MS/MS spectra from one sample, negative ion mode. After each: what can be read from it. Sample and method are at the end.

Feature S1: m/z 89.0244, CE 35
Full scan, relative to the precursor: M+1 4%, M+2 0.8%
41.003  25.88 <C2HO- (CH4O2 lost)>; 43.018  100.00 <C2H3O- (CH2O2 lost)>; 71.014  2.21; 89.024  53.61 <precursor>
Annotation: Ion formula C3H5O3-; adduct and structure open. (p = 1.00). Retention time: 5.6 min.

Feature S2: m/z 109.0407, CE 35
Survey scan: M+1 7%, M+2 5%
40.019  14.49 <C2H2N- (C3H3NO lost)>; 41.003  3.85; 50.003  14.36 <C3N- (C2H5NO lost)>; 52.019  3.90; 67.030  4.95 <C3H3N2- (C2H2O lost)>; 68.014  56.45 <C3H2NO- (C2H3N lost)>; 73.904  3.41; 77.914  3.31; 79.030  4.88 <C4H3N2- (CH2O lost)>; 80.038  21.14 <C4H4N2-•>; 81.045  100.00 <C4H5N2- (CO lost)>; 97.040  20.57; 107.024  13.55; 109.040  78.08 <precursor>
Annotation: Ion formula C5H5N2O-; adduct and structure open. Likely class: Azoles. (p = 1.00). Retention time: 5.6 min.

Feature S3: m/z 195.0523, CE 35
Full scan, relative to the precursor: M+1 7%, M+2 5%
41.998  100.00 <CNO->; 57.058  3.28; 58.033  3.20; 59.013  27.64 <C2H3O2->; 68.995  27.37; 76.970  6.50; 101.002  5.22; 110.035  32.18 <C4H4N3O- (C3H3NO2 lost)>; 112.985  5.93; 116.928  13.18; 123.007  3.29; 136.039  6.70; 137.022  54.98 <C5H3N3O2-•>; 162.849  3.27; 176.894  12.84; 177.903  8.35; 180.028  48.44 <C6H4N4O3-•>; 195.051  31.20 <precursor>
Annotation: C7H7N4O3-; most likely C7H8N4O3 as [M-H]-. No structure assigned. Likely class: Imidazopyrimidines. (p = 1.00). Retention time: 5.6 min.
Candidates for C7H8N4O3 [M-H]-, with the chance of each: 1,7-dimethyluric acid, Cn1c(=O)[nH]c2[nH]c(=O)n(C)c2c1=O 0.45 | 6,8-dihydroxy-3,7-dimethylpurin-2-one, Cn1c(=O)[nH]c(=O)c2c1[nH]c(=O)n2C 0.11 | 1,3-dimethyluric acid, Cn1c(=O)c2[nH]c(=O)[nH]c2n(C)c1=O 0.10 | Cn1c(=O)n(C)c2c(=O)[nH]c(=O)[nH]c21 0.04 | none of these 0.30

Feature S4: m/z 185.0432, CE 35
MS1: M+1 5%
41.998  2.12; 57.034  38.06 <C3H5O->; 59.013  5.76 <C2H3O2->; 73.029  4.11 <C3H5O2->; 103.040  100.00 <C4H7O3- (C2H3NaO2 lost)>
Annotation: C6H10NaO5-; most likely C6H12O5 as [M+Na-2H]-. No structure assigned. Likely class: Organooxygen compounds. This ion alone may not settle the call. (p = 0.92). Retention time: 5.6 min.

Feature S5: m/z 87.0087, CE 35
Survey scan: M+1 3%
41.003  100.00 <C2HO- (CH2O2 lost)>; 41.998  13.53; 43.019  27.44 <C2H3O- (CO2 lost)>; 51.069  7.61; 87.008  55.57 <precursor>
Annotation: Ion formula C3H3O3-; adduct and structure open. (p = 1.00). Retention time: 5.7 min.

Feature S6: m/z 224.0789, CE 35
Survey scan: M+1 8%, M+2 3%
59.013  12.45 <C2H3O2->; 61.988  7.51; 65.014  27.64 <C3HN2->; 65.998  7.86 <C3NO->; 66.009  21.64; 67.030  10.74 <C3H3N2->; 92.025  100.00 <C4H2N3->; 106.028  28.05 <C4H2N4-•>; 107.036  12.39 <C4H3N4->; 108.020  13.92 <C4H2N3O->; 119.036  44.97 <C5H3N4->; 120.020  21.92; 133.015  23.08; 135.031  8.03 <C5H3N4O- (C3H7NO2 lost)>; 149.034  12.08 <C5H3N5O-•>; 150.041  45.02 <C5H4N5O- (*n1cnc2c(=O)[nH]c(N)nc21)>; 162.041  14.55 <C6H4N5O- (*Cn1cnc2c(=O)[nH]c(N)nc21)>; 224.078  41.46 <precursor>
Annotation: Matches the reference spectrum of Acyclovir. Formula C8H11N5O3, ion [M-H]-, structure C(O)COCn1cnc2c(=O)[nH]c(N)nc21. Compound class: Imidazopyrimidines. Retention time: 5.7 min.

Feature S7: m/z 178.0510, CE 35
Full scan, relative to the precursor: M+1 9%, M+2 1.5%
40.061  2.19; 41.998  2.85; 56.014  9.11 <C2H2NO->; 59.014  5.02 <C2H3O2->; 61.988  2.41; 132.045  8.53 <C8H6NO- (CH2O2 lost)>; 134.060  100.00 <C8H8NO- (CO2 lost)>; 178.050  24.04 <precursor>
Annotation: Ion formula C9H8NO3-; adduct and structure open. (p = 1.00). Retention time: 5.7 min.

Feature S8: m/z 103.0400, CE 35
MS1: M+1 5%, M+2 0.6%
57.034  100.00 <C3H5O- (CH2O2 lost)>; 59.013  8.44 <C2H3O2- (C2H4O lost)>; 73.029  5.00 <C3H5O2- (CH2O lost)>; 103.040  41.75 <precursor>
Annotation: Ion formula C4H7O3-; adduct and structure open. (p = 1.00). Retention time: 5.7 min.

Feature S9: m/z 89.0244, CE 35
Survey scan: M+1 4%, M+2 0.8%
41.003  25.44 <C2HO- (CH4O2 lost)>; 43.018  100.00 <C2H3O- (CH2O2 lost)>; 71.013  2.88; 89.024  50.39 <precursor>
Annotation: Ion formula C3H5O3-; adduct and structure open. (p = 1.00). Retention time: 5.7 min.

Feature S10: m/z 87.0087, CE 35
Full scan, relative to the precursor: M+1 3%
41.003  100.00 <C2HO- (CH2O2 lost)>; 41.998  12.45; 43.019  29.57 <C2H3O- (CO2 lost)>; 58.984  11.24; 87.008  88.57 <precursor>
Annotation: Ion formula C3H3O3-; adduct and structure open. (p = 1.00). Retention time: 5.7 min.

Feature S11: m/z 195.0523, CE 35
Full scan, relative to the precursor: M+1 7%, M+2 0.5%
41.998  100.00 <CNO->; 43.001  8.32; 50.003  7.22 <C3N->; 59.013  18.99 <C2H3O2->; 60.889  6.51; 110.036  14.82 <C4H4N3O- (C3H3NO2 lost)>; 111.039  12.62; 137.023  12.48 <C5H3N3O2-•>; 138.026  41.14; 159.071  6.38; 178.961  7.16; 181.032  35.01
Annotation: C7H7N4O3-; most likely C7H8N4O3 as [M-H]-. No structure assigned. Likely class: Imidazopyrimidines. (p = 0.99). Retention time: 5.7 min.
Candidates for C7H8N4O3 [M-H]-, with the chance of each: 1,7-dimethyluric acid, Cn1c(=O)[nH]c2[nH]c(=O)n(C)c2c1=O 0.11 | 6,8-dihydroxy-3,7-dimethylpurin-2-one, Cn1c(=O)[nH]c(=O)c2c1[nH]c(=O)n2C 0.07 | 1,3-dimethyluric acid, Cn1c(=O)c2[nH]c(=O)[nH]c2n(C)c1=O 0.06 | Cn1c(=O)n(C)c2c(=O)[nH]c(=O)[nH]c21 0.05 | Cn1c(=O)[nH]c(=O)c2[nH]c(=O)n(C)c21 0.04 | none of these 0.67

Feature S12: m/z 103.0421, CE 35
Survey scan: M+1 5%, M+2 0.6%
41.003  17.68 <C2HO- (C2H6O2 lost)>; 41.998  2.76; 55.019  2.46; 57.034  100.00 <C3H5O- (CH2O2 lost)>; 59.013  98.10 <C2H3O2- (C2H4O lost)>; 73.029  12.78 <C3H5O2- (CH2O lost)>; 103.040  47.39 <precursor>
Annotation: Ion formula C4H7O3-; adduct and structure open. (p = 0.92). Retention time: 5.8 min.

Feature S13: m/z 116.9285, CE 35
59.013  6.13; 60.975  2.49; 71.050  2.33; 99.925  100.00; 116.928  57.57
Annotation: No annotation. Retention time: 5.8 min.

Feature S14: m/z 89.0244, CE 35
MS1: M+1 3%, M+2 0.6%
41.003  28.61 <C2HO- (CH4O2 lost)>; 43.018  100.00 <C2H3O- (CH2O2 lost)>; 71.014  2.16; 89.024  51.86 <precursor>
Annotation: Ion formula C3H5O3-; adduct and structure open. (p = 1.00). Retention time: 5.8 min.

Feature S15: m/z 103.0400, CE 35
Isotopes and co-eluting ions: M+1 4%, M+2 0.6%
41.003  18.30 <C2HO- (C2H6O2 lost)>; 57.034  29.86 <C3H5O- (CH2O2 lost)>; 59.013  100.00 <C2H3O2- (C2H4O lost)>; 73.029  5.71 <C3H5O2- (CH2O lost)>; 103.040  19.07 <precursor>
Annotation: Ion formula C4H7O3-; adduct and structure open. (p = 1.00). Retention time: 5.8 min.

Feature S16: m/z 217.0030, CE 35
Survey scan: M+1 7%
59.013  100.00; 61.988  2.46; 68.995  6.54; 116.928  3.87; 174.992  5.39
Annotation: Not annotated. Retention time: 5.8 min.

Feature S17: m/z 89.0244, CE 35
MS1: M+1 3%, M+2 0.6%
41.003  26.76 <C2HO- (CH4O2 lost)>; 43.018  100.00 <C2H3O- (CH2O2 lost)>; 59.013  2.49; 71.013  2.52; 89.024  48.97 <precursor>
Annotation: Ion formula C3H5O3-; adduct and structure open. (p = 1.00). Retention time: 5.9 min.

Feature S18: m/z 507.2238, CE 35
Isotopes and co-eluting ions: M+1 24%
59.013  6.54 <C2H3O2->; 71.013  6.57 <C3H3O2->; 72.993  3.31; 75.008  11.21 <C2H3O3->; 85.029  7.75 <C4H5O2->; 87.008  3.71; 95.013  3.15; 97.029  4.96 <C5H5O2->; 99.008  3.67; 113.024  14.40 <C5H5O3->; 175.024  3.00; 193.035  3.44; 285.185  4.74 <C19H25O2->; 287.200  100.00 <C19H27O2->; 288.204  2.77; 331.190  15.81 <C20H27O4->; 463.232  2.76; 507.222  20.89 <precursor>
Annotation: C26H35O10-; most likely C26H36O10 as [M-H]-. No structure assigned. (p = 0.98). Retention time: 5.9 min.

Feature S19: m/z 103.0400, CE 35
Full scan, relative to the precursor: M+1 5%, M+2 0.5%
41.003  17.83 <C2HO- (C2H6O2 lost)>; 41.998  4.92; 43.001  2.97; 57.034  22.07 <C3H5O- (CH2O2 lost)>; 59.013  100.00 <C2H3O2- (C2H4O lost)>; 73.029  9.09 <C3H5O2- (CH2O lost)>; 103.040  15.20 <precursor>
Annotation: Ion formula C4H7O3-; adduct and structure open. (p = 1.00). Retention time: 5.9 min.

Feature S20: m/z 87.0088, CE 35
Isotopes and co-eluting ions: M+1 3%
41.003  78.47 <C2HO- (CH2O2 lost)>; 43.019  81.49 <C2H3O- (CO2 lost)>; 70.104  29.42; 87.008  100.00 <precursor>
Annotation: Ion formula C3H3O3-; adduct and structure open. (p = 1.00). Retention time: 5.9 min.

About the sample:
Sample origin: Homo sapiens
MS platform: Thermo Orbitrap Fusion Lumos Tribrid
Method: HILIC negative
Material: bone marrow serum
Clinical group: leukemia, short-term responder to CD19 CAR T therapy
Time: day 28 after CAR T infusion
Treatment: CD19 CAR T cell therapy
This injection: sample source: Bone marrow serum
Data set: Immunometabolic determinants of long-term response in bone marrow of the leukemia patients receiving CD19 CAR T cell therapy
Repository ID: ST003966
